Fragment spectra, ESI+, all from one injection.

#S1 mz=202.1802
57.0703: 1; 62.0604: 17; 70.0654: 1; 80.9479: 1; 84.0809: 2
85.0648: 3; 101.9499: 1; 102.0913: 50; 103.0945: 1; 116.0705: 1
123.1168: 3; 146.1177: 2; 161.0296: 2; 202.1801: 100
C11H23NO2, seen as [M+H]+. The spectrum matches 4-Hydroxy-1-(2-hydroxyethyl)-2,2,6,6-tetramethylpiperidine, CC1(C)CC(O)CC(C)(C)N1CCO (MSI level 2). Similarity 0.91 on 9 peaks. Retention 0.3 min.
Annotated peaks: 62.0604 C2H8NO+ loss of C9H16O | 84.0809 C5H10N+ tetrahydropyridinium (piperidine type) | 85.0648 C5H9O+ loss of C6H15NO | 102.0913 C5H12NO+ loss of C6H12O | 123.1168 C9H15+ loss of C2H9NO2 | 146.1177 C7H16NO2+ loss of C4H8 | 202.1801 C11H24NO2+ precursor

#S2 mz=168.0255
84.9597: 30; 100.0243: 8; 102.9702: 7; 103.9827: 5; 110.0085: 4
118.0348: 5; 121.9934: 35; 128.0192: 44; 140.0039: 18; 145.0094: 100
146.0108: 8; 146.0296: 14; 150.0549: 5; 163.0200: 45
Unassigned. Retention 0.3 min.

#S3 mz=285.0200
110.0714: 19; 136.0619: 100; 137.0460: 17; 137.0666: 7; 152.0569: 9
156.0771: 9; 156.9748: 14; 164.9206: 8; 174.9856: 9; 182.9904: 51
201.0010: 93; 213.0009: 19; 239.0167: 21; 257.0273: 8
No confident match or formula. Retention 0.3 min.

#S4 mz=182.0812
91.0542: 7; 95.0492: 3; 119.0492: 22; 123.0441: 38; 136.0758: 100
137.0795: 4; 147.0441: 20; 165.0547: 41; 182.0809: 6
Putatively Tyrosine (C9H11NO3, [M+H]+): NC(Cc1ccc(O)cc1)C(=O)O Stereochemistry is not determined. Belongs to Organic acids and derivatives / Carboxylic acids and derivatives. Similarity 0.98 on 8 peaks. Retention 0.4 min.
Annotated peaks: 91.0542 C7H7+ loss of C2H5NO3 | 95.0492 C6H7O+ loss of C3H5NO2 | 119.0492 C8H7O+ loss of CH5NO2 | 123.0441 C7H7O2+ loss of C2H5NO | 136.0758 C8H10NO+ loss of CH2O2 | 147.0441 C9H7O2+ loss of H2O + NH3 | 165.0547 C9H9O3+ loss of NH3 | 182.0809 C9H12NO3+ precursor

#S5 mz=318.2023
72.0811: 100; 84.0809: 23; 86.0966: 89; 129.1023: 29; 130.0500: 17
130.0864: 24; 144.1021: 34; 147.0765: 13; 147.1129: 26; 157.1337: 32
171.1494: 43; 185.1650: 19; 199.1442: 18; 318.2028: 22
Ion C14H28N3O5+, likely [M+H]+ of C14H27N3O5; structure open. Retention 0.5 min.
Annotated peaks: 72.0811 C4H10N+ | 84.0809 C5H10N+ | 86.0966 C5H12N+ | 129.1023 C6H13N2O+ loss of C8H15NO4 | 130.0500 C5H8NO3+ loss of C9H20N2O2 | 130.0864 C6H12NO2+ loss of C8H16N2O3 | 144.1021 C7H14NO2+ loss of C7H14N2O3 | 147.0765 C5H11N2O3+ loss of C9H17NO2 | 147.1129 C6H15N2O2+ loss of C8H13NO3 | 157.1337 C8H17N2O+ loss of C6H11NO4 | 171.1494 C9H19N2O+ loss of C5H9NO4 | 185.1650 C10H21N2O+ loss of C4H7NO4 | 199.1442 C10H19N2O2+ loss of C4H9NO3 | 318.2028 C14H28N3O5+ precursor

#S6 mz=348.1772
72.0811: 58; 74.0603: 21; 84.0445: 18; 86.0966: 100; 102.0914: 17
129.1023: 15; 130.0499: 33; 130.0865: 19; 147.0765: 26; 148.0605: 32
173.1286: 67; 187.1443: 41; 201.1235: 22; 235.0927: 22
Ion C14H26N3O7+, likely [M+H]+ of C14H25N3O7; structure open. Class: Polypeptides. Retention 0.5 min.
Possible structures for C14H25N3O7 [M+H]+ (probability): Ile-Thr-Asp, CCC(C)C(N)C(=O)NC(C(=O)NC(CC(=O)O)C(=O)O)C(C)O 0.10 | Leu-Thr-Asp, CC(C)CC(N)C(=O)NC(C(=O)NC(CC(=O)O)C(=O)O)C(C)O 0.07 | other 0.83
Annotated peaks: 72.0811 C4H10N+ | 74.0603 C3H8NO+ | 84.0445 C4H6NO+ | 86.0966 C5H12N+ | 102.0914 C5H12NO+ | 129.1023 C6H13N2O+ | 130.0499 C5H8NO3+ | 130.0865 C6H12NO2+ | 147.0765 C5H11N2O3+ | 148.0605 C5H10NO4+ | 173.1286 C8H17N2O2+ loss of C6H9NO5 | 187.1443 C9H19N2O2+ loss of C5H7NO5 | 201.1235 C9H17N2O3+ loss of C5H9NO4 | 235.0927 C8H15N2O6+ loss of C6H11NO

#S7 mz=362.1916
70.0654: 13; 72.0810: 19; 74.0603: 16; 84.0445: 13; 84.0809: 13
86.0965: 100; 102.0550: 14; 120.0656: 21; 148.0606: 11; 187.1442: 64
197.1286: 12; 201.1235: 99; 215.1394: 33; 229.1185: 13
Ion C15H28N3O7+, likely [M+H]+ of C15H27N3O7; structure open. Class: Polypeptides. Retention 0.5 min.
Possible structures for C15H27N3O7 [M+H]+ (probability): Leu-Thr-Glu, CC(C)CC(N)C(=O)NC(C(=O)NC(CCC(=O)O)C(=O)O)C(C)O 0.12 | Ile-Thr-Glu, CCC(C)C(N)C(=O)NC(C(=O)NC(CCC(=O)O)C(=O)O)C(C)O 0.09 | other 0.79
Annotated peaks: 70.0654 C4H8N+ | 72.0810 C4H10N+ | 74.0603 C3H8NO+ | 84.0445 C4H6NO+ | 84.0809 C5H10N+ | 86.0965 C5H12N+ | 102.0550 C4H8NO2+ | 120.0656 C4H10NO3+ | 148.0606 C5H10NO4+ | 187.1442 C9H19N2O2+ loss of C6H9NO5 | 197.1286 C10H17N2O2+ loss of C5H11NO5 | 201.1235 C9H17N2O3+ loss of C6H11NO4 | 215.1394 C10H19N2O3+ loss of C5H9NO4 | 229.1185 C10H17N2O4+ loss of C5H11NO3

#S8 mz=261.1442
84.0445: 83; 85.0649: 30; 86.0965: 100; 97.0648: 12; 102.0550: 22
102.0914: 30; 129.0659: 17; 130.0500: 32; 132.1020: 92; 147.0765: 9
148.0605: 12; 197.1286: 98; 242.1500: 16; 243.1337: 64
Ion C11H21N2O5+, likely [M+H]+ of C11H20N2O5; structure open. Class: Carboxylic acids and derivatives. Retention 0.6 min.
Possible structures for C11H20N2O5 [M+H]+ (probability): glutamylisoleucine, CCC(C)C(NC(=O)C(N)CCC(=O)O)C(=O)O 0.43 | Glu-Leu, CC(C)CC(NC(=O)C(N)CCC(=O)O)C(=O)O 0.03 | gamma-Glu-Ile, CCC(C)C(NC(=O)CCC(N)C(=O)O)C(=O)O 0.03 | other 0.51
Annotated peaks: 84.0445 C4H6NO+ loss of C7H15NO4 | 85.0649 C5H9O+ loss of C6H12N2O4 | 86.0965 C5H12N+ loss of C6H9NO5 | 97.0648 C6H9O+ loss of C5H12N2O4 | 102.0550 C4H8NO2+ loss of C7H13NO3 | 102.0914 C5H12NO+ loss of C6H9NO4 | 129.0659 C5H9N2O2+ loss of C6H12O3 | 130.0500 C5H8NO3+ loss of C6H13NO2 | 132.1020 C6H14NO2+ loss of C5H7NO3 | 147.0765 C5H11N2O3+ loss of C6H10O2 | 148.0605 C5H10NO4+ loss of C6H11NO | 197.1286 C10H17N2O2+ loss of CH2O2 + H2O | 243.1337 C11H19N2O4+ loss of H2O

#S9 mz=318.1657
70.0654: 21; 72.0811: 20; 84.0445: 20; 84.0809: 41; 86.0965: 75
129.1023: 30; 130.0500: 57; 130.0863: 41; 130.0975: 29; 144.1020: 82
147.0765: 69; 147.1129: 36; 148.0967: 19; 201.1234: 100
Ion C13H24N3O6+, likely [M+H]+ of C13H23N3O6; structure open. Retention 0.6 min.
Annotated peaks: 70.0654 C4H8N+ | 72.0811 C4H10N+ | 84.0445 C4H6NO+ | 84.0809 C5H10N+ | 86.0965 C5H12N+ | 129.1023 C6H13N2O+ loss of C7H11NO5 | 130.0500 C5H8NO3+ loss of C8H16N2O3 | 130.0863 C6H12NO2+ loss of C7H12N2O4 | 130.0975 C5H12N3O+ loss of C8H12O5 | 144.1020 C7H14NO2+ loss of C6H10N2O4 | 147.0765 C5H11N2O3+ loss of C8H13NO3 | 147.1129 C6H15N2O2+ loss of C7H9NO4 | 148.0967 C6H14NO3+ loss of C7H10N2O3 | 201.1234 C9H17N2O3+ loss of C4H7NO3

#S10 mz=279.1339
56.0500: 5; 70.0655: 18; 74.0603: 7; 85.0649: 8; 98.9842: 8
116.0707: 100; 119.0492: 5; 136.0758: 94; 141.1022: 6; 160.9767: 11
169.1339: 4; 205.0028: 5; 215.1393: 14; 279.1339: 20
Tentative: tyrosyl-proline (C14H18N2O4, [M+H]+), NC(Cc1ccc(O)cc1)C(=O)N1CCCC1C(=O)O, or a close isomer. Compound class: Organic acids and derivatives / Carboxylic acids and derivatives. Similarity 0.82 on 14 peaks. Retention 0.6 min.
Annotated peaks: 70.0655 C4H8N+ | 116.0707 C5H10NO2+ loss of C9H9NO2 | 119.0492 C8H7O+ loss of C6H12N2O3 | 136.0758 C8H10NO+ loss of C6H9NO3 | 279.1339 C14H19N2O4+ precursor

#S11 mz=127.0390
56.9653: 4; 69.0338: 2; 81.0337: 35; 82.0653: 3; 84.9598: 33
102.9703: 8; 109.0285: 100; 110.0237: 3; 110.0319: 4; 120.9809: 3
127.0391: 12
The ion is C6H7O3+. Retention 0.6 min.
Annotated peaks: 81.0337 C5H5O+ loss of CH2O2 | 109.0285 C6H5O2+ loss of H2O | 127.0391 C6H7O3+ precursor

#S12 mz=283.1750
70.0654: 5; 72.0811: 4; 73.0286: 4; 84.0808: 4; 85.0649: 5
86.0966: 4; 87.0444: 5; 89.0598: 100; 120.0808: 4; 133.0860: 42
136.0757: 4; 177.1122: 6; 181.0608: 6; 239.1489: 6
[M+H]+ of C12H26O7. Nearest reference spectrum Hexaethylene glycol, C(CO)OCCOCCOCCOCCOCCO; the fit is partial, so an isomer is as likely. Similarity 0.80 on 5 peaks. Retention 0.7 min.
Annotated peaks: 87.0444 C4H7O2+ loss of C8H20O5 | 89.0598 C4H9O2+ loss of C8H18O5 | 133.0860 C6H13O3+ loss of C6H14O4 | 177.1122 C8H17O4+ loss of C4H10O3 | 239.1489 C10H23O6+ loss of C2H4O

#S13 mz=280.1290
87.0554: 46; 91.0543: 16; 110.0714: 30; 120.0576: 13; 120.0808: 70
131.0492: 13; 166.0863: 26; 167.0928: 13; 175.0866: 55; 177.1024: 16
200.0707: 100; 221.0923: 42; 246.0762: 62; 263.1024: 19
[M+H]+ of asparaginyl-phenylalanine (C13H17N3O4); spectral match. NC(=O)CC(N)C(=O)NC(Cc1ccccc1)C(=O)O. Retention 0.8 min.
Annotated peaks: 87.0554 C3H7N2O+ loss of C10H11NO3 | 91.0543 C7H7+ benzyl/tropylium | 120.0808 C8H10N+ phenylalanine immonium | 131.0492 C9H7O+ loss of C4H11N3O3 | 166.0863 C9H12NO2+ (piece *NC(Cc1ccccc1)C(=O)O) | 175.0866 C10H11N2O+ loss of C3H7NO3 | 177.1024 C10H13N2O+ loss of C3H5NO3 | 200.0707 C12H10NO2+ loss of CH8N2O2 | 221.0923 C11H13N2O3+ (piece *C(N)C(=O)NC(Cc1ccccc1)C(=O)O) | 263.1024 C13H15N2O4+ loss of NH3

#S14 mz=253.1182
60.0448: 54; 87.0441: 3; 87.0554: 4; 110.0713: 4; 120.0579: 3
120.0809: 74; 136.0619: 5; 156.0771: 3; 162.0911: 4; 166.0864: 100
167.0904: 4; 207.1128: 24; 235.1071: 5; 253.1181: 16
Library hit: Ser-phe; C12H16N2O4; [M+H]+; NC(CO)C(=O)NC(Cc1ccccc1)C(=O)O. (Carboxylic acids and derivatives). Retention 0.8 min.
Annotated peaks: 60.0448 C2H6NO+ loss of C10H11NO3 | 87.0554 C3H7N2O+ loss of C9H10O3 | 120.0809 C8H10N+ phenylalanine immonium | 162.0911 C10H12NO+ loss of C2H5NO3 | 166.0864 C9H12NO2+ (piece *NC(Cc1ccccc1)C(=O)O) | 207.1128 C11H15N2O2+ loss of CH2O2 | 235.1071 C12H15N2O3+ loss of H2O | 253.1181 C12H17N2O4+ precursor

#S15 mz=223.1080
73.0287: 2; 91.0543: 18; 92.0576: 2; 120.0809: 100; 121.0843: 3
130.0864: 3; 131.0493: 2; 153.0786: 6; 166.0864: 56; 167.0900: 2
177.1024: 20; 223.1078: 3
[M+H]+, C11H14N2O3, NCC(=O)NC(Cc1ccccc1)C(=O)O, Glycyl-L-phenylalanine [level 2]. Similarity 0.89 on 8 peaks. Retention 0.8 min.
Annotated peaks: 120.0809 C8H10N+ phenylalanine immonium | 131.0493 C9H7O+ loss of C2H8N2O2 | 166.0864 C9H12NO2+ (piece *NC(Cc1ccccc1)C(=O)O) | 177.1024 C10H13N2O+ loss of CH2O2 | 223.1078 C11H15N2O3+ precursor

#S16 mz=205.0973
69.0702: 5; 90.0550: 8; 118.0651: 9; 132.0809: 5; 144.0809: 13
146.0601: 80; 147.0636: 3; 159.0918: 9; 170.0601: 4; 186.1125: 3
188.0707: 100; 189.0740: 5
Putatively Tryptophan (C11H12N2O2, [M+H]+): c1[nH]c2ccccc2c1CC(N)C(=O)O The spectrum does not separate it from O=C(O)CNCc1c[nH]c2ccccc12. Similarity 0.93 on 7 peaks. Retention 0.9 min.
Annotated peaks: 118.0651 C8H8N+ loss of C3H5NO2 | 132.0809 C9H10N+ loss of C2H3NO2 | 144.0809 C10H10N+ loss of CH3NO2 | 146.0601 C9H8NO+ loss of C2H5NO | 159.0918 C10H11N2+ loss of CH2O2 | 170.0601 C11H8NO+ loss of H2O + NH3 | 188.0707 C11H10NO2+ loss of NH3

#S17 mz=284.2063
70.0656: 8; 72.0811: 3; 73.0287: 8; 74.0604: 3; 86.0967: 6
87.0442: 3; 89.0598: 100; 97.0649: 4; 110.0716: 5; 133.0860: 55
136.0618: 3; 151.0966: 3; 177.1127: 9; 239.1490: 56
Ion C12H30NO6+, likely [M+NH4]+ of C12H26O6; structure open. Class: Organooxygen compounds. Retention 0.9 min.
Possible structures for C12H26O6 [M+NH4]+ (probability): 3,6,9,12,15-Pentaoxaheptadecan-1-ol, CCOCCOCCOCCOCCOCCO 0.54 | other 0.46
Annotated peaks: 73.0287 C3H5O2+ | 89.0598 C4H9O2+ loss of C8H21NO4 | 97.0649 C6H9O+ loss of C6H21NO5 | 133.0860 C6H13O3+ loss of C6H17NO3 | 239.1490 C10H23O6+ loss of C2H7N

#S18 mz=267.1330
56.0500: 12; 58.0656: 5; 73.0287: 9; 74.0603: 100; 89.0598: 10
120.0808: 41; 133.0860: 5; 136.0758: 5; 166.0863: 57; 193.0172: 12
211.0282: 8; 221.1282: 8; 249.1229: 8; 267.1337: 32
C13H18N2O4, seen as [M+H]+. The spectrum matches H-Thr-Phe-OH, CC(O)C(N)C(=O)NC(Cc1ccccc1)C(=O)O (MSI level 2). Retention 0.9 min.
Annotated peaks: 56.0500 C3H6N+ | 58.0656 C3H8N+ | 73.0287 C3H5O2+ loss of C10H14N2O2 | 74.0603 C3H8NO+ loss of C10H11NO3 | 89.0598 C4H9O2+ loss of C9H10N2O2 | 120.0808 C8H10N+ phenylalanine immonium | 133.0860 C6H13O3+ loss of C7H6N2O | 136.0758 C8H10NO+ loss of C5H9NO3 | 166.0863 C9H12NO2+ (piece *NC(Cc1ccccc1)C(=O)O) | 221.1282 C12H17N2O2+ loss of CH2O2 | 249.1229 C13H17N2O3+ loss of H2O | 267.1337 C13H19N2O4+ precursor

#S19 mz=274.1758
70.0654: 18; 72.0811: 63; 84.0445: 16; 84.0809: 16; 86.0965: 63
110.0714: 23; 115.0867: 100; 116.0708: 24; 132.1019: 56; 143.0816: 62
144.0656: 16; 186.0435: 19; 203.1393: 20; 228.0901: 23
Ion C12H24N3O4+, likely [M+H]+ of C12H23N3O4; structure open. Retention 1.0 min.
Annotated peaks: 70.0654 C4H8N+ | 72.0811 C4H10N+ | 84.0445 C4H6NO+ loss of C8H18N2O3 | 84.0809 C5H10N+ loss of C7H14N2O4 | 86.0965 C5H12N+ loss of C7H12N2O4 | 110.0714 C5H8N3+ loss of C7H16O4 | 115.0867 C5H11N2O+ loss of C7H13NO3 | 116.0708 C5H10NO2+ loss of C7H14N2O2 | 132.1019 C6H14NO2+ loss of C6H10N2O2 | 143.0816 C6H11N2O2+ loss of C6H13NO2 | 144.0656 C6H10NO3+ loss of C6H14N2O | 203.1393 C9H19N2O3+ loss of C3H5NO

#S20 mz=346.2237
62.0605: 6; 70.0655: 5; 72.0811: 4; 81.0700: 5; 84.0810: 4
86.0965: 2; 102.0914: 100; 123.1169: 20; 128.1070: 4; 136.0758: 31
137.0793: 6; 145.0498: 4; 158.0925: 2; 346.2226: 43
Ion C17H32NO6+, likely [M+H]+ of C17H31NO6; structure open. Retention 1.0 min.
Possible structures for C17H31NO6 [M+H]+ (probability): CC1(C)CC(OC(=O)CCC(=O)OCCO)CC(C)(C)N1CCO (in silico) 0.16 | CC1(C)CC(OCCOC(=O)CCC(=O)O)CC(C)(C)N1CCO (in silico) 0.05 | other 0.79
Annotated peaks: 62.0605 C2H8NO+ | 70.0655 C4H8N+ | 81.0700 C6H9+ | 102.0914 C5H12NO+ | 123.1169 C9H15+ | 136.0758 C8H10NO+ | 145.0498 C6H9O4+ | 346.2226 C17H32NO6+ precursor

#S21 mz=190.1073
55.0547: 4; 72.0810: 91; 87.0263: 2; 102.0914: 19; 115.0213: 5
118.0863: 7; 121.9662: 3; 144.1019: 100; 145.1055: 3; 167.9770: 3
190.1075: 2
The ion is C8H16NO4+. Class: Carboxylic acids and derivatives. Retention 1.1 min.
Annotated peaks: 55.0547 C4H7+ loss of C4H9NO4 | 72.0810 C4H10N+ loss of C4H6O4 | 102.0914 C5H12NO+ loss of C3H4O3 | 118.0863 C5H12NO2+ loss of C3H4O2 | 144.1019 C7H14NO2+ loss of CH2O2 | 190.1075 C8H16NO4+ precursor

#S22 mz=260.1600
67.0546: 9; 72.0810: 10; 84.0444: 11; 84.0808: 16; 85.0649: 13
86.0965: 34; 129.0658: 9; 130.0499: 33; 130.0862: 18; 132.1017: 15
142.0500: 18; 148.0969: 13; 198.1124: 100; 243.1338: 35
Ion C11H22N3O4+, likely [M+H]+ of C11H21N3O4; structure open. Class: Carboxylic acids and derivatives. Retention 1.1 min.
Annotated peaks: 67.0546 C5H7+ loss of C6H15N3O4 | 72.0810 C4H10N+ loss of C7H12N2O4 | 84.0444 C4H6NO+ loss of C7H16N2O3 | 84.0808 C5H10N+ loss of C6H12N2O4 | 85.0649 C5H9O+ loss of C6H13N3O3 | 86.0965 C5H12N+ loss of C6H10N2O4 | 129.0658 C5H9N2O2+ loss of C6H13NO2 | 130.0499 C5H8NO3+ loss of C6H14N2O | 130.0862 C6H12NO2+ loss of C5H10N2O2 | 132.1017 C6H14NO2+ loss of C5H8N2O2 | 142.0500 C6H8NO3+ loss of C5H14N2O | 148.0969 C6H14NO3+ loss of C5H8N2O | 198.1124 C10H16NO3+ loss of CH6N2O | 243.1338 C11H19N2O4+ loss of NH3

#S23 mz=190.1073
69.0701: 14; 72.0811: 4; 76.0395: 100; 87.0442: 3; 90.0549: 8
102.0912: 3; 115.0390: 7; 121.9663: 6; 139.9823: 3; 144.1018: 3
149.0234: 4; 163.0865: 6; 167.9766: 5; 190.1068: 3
The ion is C8H16NO4+. Class: Carboxylic acids and derivatives. Retention 1.4 min.
Annotated peaks: 69.0701 C5H9+ loss of C3H7NO4 | 72.0811 C4H10N+ loss of C4H6O4 | 76.0395 C2H6NO2+ loss of C6H10O2 | 90.0549 C3H8NO2+ loss of C5H8O2 | 115.0390 C5H7O3+ loss of C3H9NO | 190.1068 C8H16NO4+ precursor

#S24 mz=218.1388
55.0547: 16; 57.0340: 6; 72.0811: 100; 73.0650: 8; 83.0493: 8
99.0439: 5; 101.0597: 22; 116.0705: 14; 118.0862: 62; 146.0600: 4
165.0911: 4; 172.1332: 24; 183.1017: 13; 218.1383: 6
The ion is C10H20NO4+. Retention 1.5 min.
Annotated peaks: 55.0547 C4H7+ loss of C6H13NO4 | 57.0340 C3H5O+ loss of C7H15NO3 | 72.0811 C4H10N+ loss of C6H10O4 | 73.0650 C4H9O+ loss of C6H11NO3 | 83.0493 C5H7O+ loss of C5H13NO3 | 99.0439 C5H7O2+ loss of C5H13NO2 | 101.0597 C5H9O2+ loss of C5H11NO2 | 116.0705 C5H10NO2+ loss of C5H10O2 | 118.0862 C5H12NO2+ loss of C5H8O2 | 165.0911 C10H13O2+ loss of 2 H2O + NH3 | 172.1332 C9H18NO2+ loss of CH2O2 | 183.1017 C10H15O3+ loss of H2O + NH3 | 218.1383 C10H20NO4+ precursor

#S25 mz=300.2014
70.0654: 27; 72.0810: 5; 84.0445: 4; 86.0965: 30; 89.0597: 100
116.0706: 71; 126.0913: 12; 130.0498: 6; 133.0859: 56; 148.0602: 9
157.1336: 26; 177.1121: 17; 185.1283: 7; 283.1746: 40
The ion is C12H30NO7+. Class: Organooxygen compounds. Retention 1.5 min.
Annotated peaks: 89.0597 C4H9O2+ | 133.0859 C6H13O3+ loss of C6H17NO4 | 283.1746 C12H27O7+ loss of NH3

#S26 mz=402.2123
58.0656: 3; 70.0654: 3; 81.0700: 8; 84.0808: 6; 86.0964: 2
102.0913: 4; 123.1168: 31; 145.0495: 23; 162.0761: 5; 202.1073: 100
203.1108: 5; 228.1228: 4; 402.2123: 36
Ion C19H32NO8+, likely [M+H]+ of C19H31NO8; structure open. Class: Carboxylic acids and derivatives. Retention 1.6 min.
Possible structures for C19H31NO8 [M+H]+ (probability): CC1(C)CC(OC(=O)CCC(=O)O)CC(C)(C)N1CCOC(=O)CCC(=O)O (in silico) 0.22 | other 0.78
Annotated peaks: 81.0700 C6H9+ | 84.0808 C5H10N+ | 102.0913 C5H12NO+ | 123.1168 C9H15+ | 145.0495 C6H9O4+ | 162.0761 C6H12NO4+ | 202.1073 C9H16NO4+ | 402.2123 C19H32NO8+ precursor

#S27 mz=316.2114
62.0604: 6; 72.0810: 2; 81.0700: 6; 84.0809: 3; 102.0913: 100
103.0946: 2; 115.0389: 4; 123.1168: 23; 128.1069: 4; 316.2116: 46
Ion C16H30NO5+, likely [M+H]+ of C16H29NO5; structure open. Class: Fatty Acyls. Retention 1.6 min.
Possible structures for C16H29NO5 [M+H]+ (probability): COC(=O)CCC(=O)OCCN1C(C)(C)CC(O)CC1(C)C 0.11 | CC1(C)CC(OC(=O)CCCC(=O)O)CC(C)(C)N1CCO (in silico) 0.03 | COC(=O)CCC(=O)OC1CC(C)(C)N(CCO)C(C)(C)C1 (in silico) 0.03 | other 0.83
Annotated peaks: 62.0604 C2H8NO+ | 81.0700 C6H9+ | 102.0913 C5H12NO+ | 115.0389 C5H7O3+ | 123.1168 C9H15+ loss of C7H15NO5 | 316.2116 C16H30NO5+ precursor

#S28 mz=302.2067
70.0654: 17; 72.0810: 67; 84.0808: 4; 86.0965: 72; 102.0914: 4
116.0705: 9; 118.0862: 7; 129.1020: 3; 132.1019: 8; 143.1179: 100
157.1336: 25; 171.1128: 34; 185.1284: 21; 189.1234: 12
Ion C14H28N3O4+, likely [M+H]+ of C14H27N3O4; structure open. Retention 1.7 min.
Possible structures for C14H27N3O4 [M+H]+ (probability): Ala-Val-Ile, CCC(C)C(NC(=O)C(NC(=O)C(C)N)C(C)C)C(=O)O 0.18 | Ala-Val-Leu, CC(C)CC(NC(=O)C(NC(=O)C(C)N)C(C)C)C(=O)O 0.12 | other 0.70
Annotated peaks: 70.0654 C4H8N+ | 72.0810 C4H10N+ | 86.0965 C5H12N+ | 116.0705 C5H10NO2+ loss of C9H18N2O2 | 118.0862 C5H12NO2+ loss of C9H16N2O2 | 132.1019 C6H14NO2+ loss of C8H14N2O2 | 143.1179 C7H15N2O+ loss of C7H13NO3 | 157.1336 C8H17N2O+ loss of C6H11NO3 | 171.1128 C8H15N2O2+ loss of C6H13NO2 | 185.1284 C9H17N2O2+ loss of C5H11NO2 | 189.1234 C8H17N2O3+ loss of C6H11NO

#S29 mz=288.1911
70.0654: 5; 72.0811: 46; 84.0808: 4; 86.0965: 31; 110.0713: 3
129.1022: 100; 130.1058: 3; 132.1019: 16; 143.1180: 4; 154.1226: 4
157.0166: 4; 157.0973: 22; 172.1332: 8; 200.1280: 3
Ion C13H26N3O4+, likely [M+H]+ of C13H25N3O4; structure open. Class: Carboxylic acids and derivatives. Retention 1.7 min.
Possible structures for C13H25N3O4 [M+H]+ (probability): Gly-Val-Leu, CC(C)CC(NC(=O)C(NC(=O)CN)C(C)C)C(=O)O 0.32 | Gly-Val-Ile, CCC(C)C(NC(=O)C(NC(=O)CN)C(C)C)C(=O)O 0.07 | other 0.61
Annotated peaks: 70.0654 C4H8N+ | 72.0811 C4H10N+ | 84.0808 C5H10N+ | 86.0965 C5H12N+ | 129.1022 C6H13N2O+ loss of C7H13NO3 | 132.1019 C6H14NO2+ loss of C7H12N2O2 | 157.0973 C7H13N2O2+ loss of C6H13NO2 | 172.1332 C9H18NO2+ loss of C4H8N2O2

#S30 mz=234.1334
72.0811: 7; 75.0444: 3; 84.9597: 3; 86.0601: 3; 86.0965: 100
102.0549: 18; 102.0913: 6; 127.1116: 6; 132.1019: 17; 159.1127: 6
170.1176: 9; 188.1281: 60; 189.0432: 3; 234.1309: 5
Ion C10H20NO5+, likely [M+H]+ of C10H19NO5; structure open. Class: Carboxylic acids and derivatives. Retention 1.7 min.
Possible structures for C10H19NO5 [M+H]+ (probability): CCC(C)C(NC(=O)C(O)C(C)O)C(=O)O (in silico) 0.15 | other 0.85
Annotated peaks: 72.0811 C4H10N+ loss of C6H10O5 | 86.0965 C5H12N+ loss of C5H8O5 | 102.0549 C4H8NO2+ loss of C6H12O3 | 102.0913 C5H12NO+ loss of C5H8O4 | 127.1116 C8H15O+ loss of C2H5NO4 | 132.1019 C6H14NO2+ loss of C4H6O3 | 170.1176 C9H16NO2+ loss of CH2O2 + H2O | 188.1281 C9H18NO3+ loss of CH2O2 | 234.1309 C10H20NO5+ precursor

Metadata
Source given for the study: environmental samples
MS platform: Q Exactive
Preparation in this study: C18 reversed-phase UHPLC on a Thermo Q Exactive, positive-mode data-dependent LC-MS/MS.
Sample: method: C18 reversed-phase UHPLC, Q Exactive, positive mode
Title: EMP 500 Metabolomics
